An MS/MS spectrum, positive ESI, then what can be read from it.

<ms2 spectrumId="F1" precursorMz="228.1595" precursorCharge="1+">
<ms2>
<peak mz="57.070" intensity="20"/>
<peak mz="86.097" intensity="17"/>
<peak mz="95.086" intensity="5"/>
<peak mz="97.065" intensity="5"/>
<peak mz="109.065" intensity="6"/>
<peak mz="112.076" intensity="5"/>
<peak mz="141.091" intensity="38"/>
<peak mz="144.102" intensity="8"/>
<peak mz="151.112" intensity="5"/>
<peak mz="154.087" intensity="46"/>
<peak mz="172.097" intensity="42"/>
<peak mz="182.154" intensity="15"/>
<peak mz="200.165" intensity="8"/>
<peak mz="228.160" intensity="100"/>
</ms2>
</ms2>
Ion formula C12H22NO3+; adduct and structure open. (p = 0.98). It comes off at 4.0 min.
Peak assignments: 57.070 C4H9+ | 86.097 C5H12N+ | 95.086 C7H11+ | 97.065 C6H9O+ | 109.065 C7H9O+ | 112.076 C6H10NO+ | 141.091 C8H13O2+ | 144.102 C7H14NO2+ | 151.112 C10H15O+ | 154.087 C8H12NO2+ | 172.097 C8H14NO3+ | 182.154 C11H20NO+ | 200.165 C11H22NO2+ | 228.160 C12H22NO3+ (precursor)

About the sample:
Organism or sample type: Homo sapiens
Mass spectrometer: Q Exactive
Treatment: no bleaching (control)
Material: tooth crown (enamel and dentin)
Method: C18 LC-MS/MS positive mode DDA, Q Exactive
Dataset: phase 3 300 human teeth samples
